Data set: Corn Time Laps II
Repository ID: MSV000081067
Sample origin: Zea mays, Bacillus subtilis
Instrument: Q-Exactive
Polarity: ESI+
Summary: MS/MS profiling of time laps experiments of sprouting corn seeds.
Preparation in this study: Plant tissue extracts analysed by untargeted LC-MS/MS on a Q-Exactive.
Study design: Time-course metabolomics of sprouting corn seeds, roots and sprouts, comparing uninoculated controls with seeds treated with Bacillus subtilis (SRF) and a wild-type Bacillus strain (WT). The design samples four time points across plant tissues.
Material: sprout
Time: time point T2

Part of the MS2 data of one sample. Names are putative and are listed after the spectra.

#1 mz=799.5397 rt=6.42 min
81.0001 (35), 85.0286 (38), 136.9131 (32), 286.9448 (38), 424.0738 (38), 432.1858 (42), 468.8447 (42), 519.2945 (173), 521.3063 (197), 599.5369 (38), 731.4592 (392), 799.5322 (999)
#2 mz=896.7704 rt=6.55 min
79.0544 (112, C6H7+), 81.0700 (356, C6H9+), 83.0856 (65, C6H11+), 91.0540 (60, C7H7+), 93.0699 (128, C7H9+), 95.0855 (325, C7H11+), 105.0695 (56, C8H9+), 107.0854 (91, C8H11+), 109.1011 (135, C8H13+), 121.1012 (79, C9H13+), 123.1168 (73, C9H15+), 133.1011 (64, C10H13+), 263.2369 (88, C18H31O+), 599.5032 (999, C39H67O4+)
#3 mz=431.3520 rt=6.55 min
85.1013 (79, C6H13+), 90.9766 (85), 151.0754 (243, C9H11O2+), 165.0547 (80, C9H9O3+), 165.0910 (98, C10H13O2+), 167.0703 (999, C9H11O3+), 177.0911 (67, C11H13O2+), 179.0703 (66, C10H11O3+), 189.0909 (78, C12H13O2+), 193.0860 (126, C11H13O3+), 203.1065 (74, C13H15O2+), 207.1016 (164, C12H15O3+), 221.1174 (71, C13H17O3+), 431.3517 (383, precursor)
#4 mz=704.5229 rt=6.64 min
81.0700 (196, C6H9+), 83.0857 (62, C6H11+), 85.1014 (24), 93.0699 (23), 95.0855 (223, C7H11+), 107.0856 (29), 109.1011 (64, C8H13+), 123.1166 (75, C9H15+), 137.1322 (24), 161.1323 (30), 169.0257 (90, C4H10O5P+), 239.2373 (25), 263.2367 (30), 575.5035 (999, C37H67O4+)
#5 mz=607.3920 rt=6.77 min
82.0450 (27), 272.7420 (33), 284.1397 (28), 301.2264 (37), 327.0774 (404, C18H16O4P+), 372.9579 (29), 383.1406 (527, C22H24O4P+), 404.1472 (32), 439.2033 (614, C26H32O4P+), 495.2657 (999, C30H40O4P+), 506.0037 (31), 543.4431 (31), 551.3299 (462, C34H48O4P+ loss of C4H8), 607.3881 (58, precursor)
#6 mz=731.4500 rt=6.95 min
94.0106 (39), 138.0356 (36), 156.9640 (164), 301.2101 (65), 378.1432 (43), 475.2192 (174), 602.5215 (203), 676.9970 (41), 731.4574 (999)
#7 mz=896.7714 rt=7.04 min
79.0545 (103, C6H7+), 81.0700 (410, C6H9+), 83.0857 (75, C6H11+), 91.0541 (55, C7H7+), 93.0699 (138, C7H9+), 95.0856 (341, C7H11+), 107.0855 (102, C8H11+), 109.1012 (143, C8H13+), 121.1013 (82, C9H13+), 123.1168 (93, C9H15+), 133.1013 (75, C10H13+), 135.1167 (76, C10H15+), 263.2366 (74, C18H31O+), 599.5040 (999, C39H67O4+)
#8 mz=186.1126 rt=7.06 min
87.0441 (228, C4H7O2+ loss of C5H9NO), 101.0598 (999, C5H9O2+ loss of C4H7NO), 121.9661 (102), 186.1129 (343, precursor)
#9 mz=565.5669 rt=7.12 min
281.2948 (288, C18H37N2+), 282.2787 (999, C18H36NO+), 299.3052 (226, C18H39N2O+), 309.3256 (302, C20H41N2+), 310.3098 (992, C20H40NO+), 327.3366 (214, C20H43N2O+), 565.5664 (162, precursor)
#10 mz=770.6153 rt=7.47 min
81.0700 (46, C6H9+), 90.9769 (33), 94.0652 (52, C6H8N+), 95.0855 (43, C7H11+), 121.1013 (36), 135.1168 (39), 158.9643 (61), 226.9515 (124), 245.2257 (52, C18H29+), 250.2526 (70, C17H32N+), 262.2527 (999, C18H32N+), 280.2625 (66, C18H34NO+), 572.5402 (218, C38H70NO2+), 590.5492 (81, C38H72NO3+)
#11 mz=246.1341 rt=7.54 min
87.0442 (999, C4H7O2+), 101.0598 (596, C5H9O2+), 130.0865 (55, C6H12NO2+), 172.0972 (531, C8H14NO3+ loss of C3H6O2), 186.1128 (410, C9H16NO3+ loss of C2H4O2), 237.1218 (26), 246.1326 (44, precursor)
#12 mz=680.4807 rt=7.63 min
327.0777 (122, C18H16O4P+), 383.1409 (289, C22H24O4P+), 439.2035 (531, C26H32O4P+), 495.2660 (999, C30H40O4P+), 551.3286 (532, C34H48O4P+), 607.3915 (567, C38H56O4P+ loss of C4H11N), 663.4542 (352, C42H64O4P+ loss of NH3)
#13 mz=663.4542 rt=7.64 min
327.0778 (254), 383.1409 (439, C22H24O4P+), 439.2035 (614, C26H32O4P+), 495.2660 (999, C30H40O4P+), 551.3284 (514, C34H48O4P+), 607.3915 (298, C38H56O4P+ loss of C4H8), 663.4542 (66, precursor)
#14 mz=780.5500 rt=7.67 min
81.0701 (82, C6H9+), 83.0856 (30), 86.0966 (374, C5H12N+), 95.0856 (81, C7H11+), 109.1013 (44, C8H13+), 146.9819 (999, C2H5NaO4P+), 575.5038 (155, C37H67O4+), 597.4860 (606), 721.4786 (386, C39H71NaO8P+ loss of C3H9N), 780.5522 (338, precursor)

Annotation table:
1 (799.5397): No annotation.
2 (896.7704): [M+NH4]+ of TG 54:6, C57H98O6 (rule-based lipid annotation).
3 (431.3520): Composition C28H47O3+; not identified further. Class: Prenol lipids.
4 (704.5229): Composition C38H75NO8P+; not identified further. Class: Glycerophospholipids.
5 (607.3920): Likely formula C38H55O4P ([M+H]+, ion C38H56O4P+). Class: Organic phosphoric acids and derivatives.
Candidates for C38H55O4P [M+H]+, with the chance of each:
- CC(C)(C)c1ccc(OP(=O)(Oc2ccc(C(C)(C)C)cc2C(C)(C)C)Oc2ccc(C(C)(C)C)cc2C(C)(C)C)cc1 (in silico), p=15%
- (2-tert-butylphenyl) bis(2,4-ditert-butylphenyl) phosphate, CC(C)(C)c1ccc(OP(=O)(Oc2ccccc2C(C)(C)C)Oc2ccc(C(C)(C)C)cc2C(C)(C)C)c(C(C)(C)C)c1, p=14%
- none of these, p=71%
6 (731.4500): Unknown.
7 (896.7714): [M+NH4]+ of TG 54:6, C57H98O6 (rule-based lipid annotation).
8 (186.1126): Composition C9H16NO3+; not identified further.
9 (565.5669): Composition C36H73N2O2+; not identified further. Class: Fatty Acyls.
10 (770.6153): [M+H]+ of HexCer 38:2;O3, C44H83NO9.
11 (246.1341): Likely formula C11H19NO5 ([M+H]+, ion C11H20NO5+). Class: Carboxylic acids and derivatives.
Candidates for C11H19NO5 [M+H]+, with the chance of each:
- CCC(=O)OCCN(CCOC(C)=O)C(C)=O (in silico), p=14%
- CCC(=O)N(CCOC(C)=O)CCOC(C)=O (in silico), p=5%
- none of these, p=81%
12 (680.4807): [M+NH4]+ of C42H63O4P: Tris(2,4-di-tert-butylphenyl)phosphate, CC(C)(C)c1ccc(OP(=O)(Oc2ccc(C(C)(C)C)cc2C(C)(C)C)Oc2ccc(C(C)(C)C)cc2C(C)(C)C)c(C(C)(C)C)c1, or an isomer much like it. Class: Organic phosphoric acids and derivatives.
Candidates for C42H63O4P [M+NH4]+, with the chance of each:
- Tris(2,4-di-tert-butylphenyl)phosphate, CC(C)(C)c1ccc(OP(=O)(Oc2ccc(C(C)(C)C)cc2C(C)(C)C)Oc2ccc(C(C)(C)C)cc2C(C)(C)C)c(C(C)(C)C)c1, p=42%
- none of these, p=58%
13 (663.4542): Putatively Tris(2,4-di-tert-butylphenyl)phosphate (C42H63O4P, [M+H]+): CC(C)(C)c1ccc(OP(=O)(Oc2ccc(C(C)(C)C)cc2C(C)(C)C)Oc2ccc(C(C)(C)C)cc2C(C)(C)C)c(C(C)(C)C)c1. (Organic acids and derivatives / Organic phosphoric acids and derivatives) Co-elutes with 12, which gives this ion as a fragment: possibly formed in the source.
14 (780.5500): Likely formula C42H80NO8P ([M+Na]+, ion C42H80NNaO8P+). Class: Glycerophospholipids.
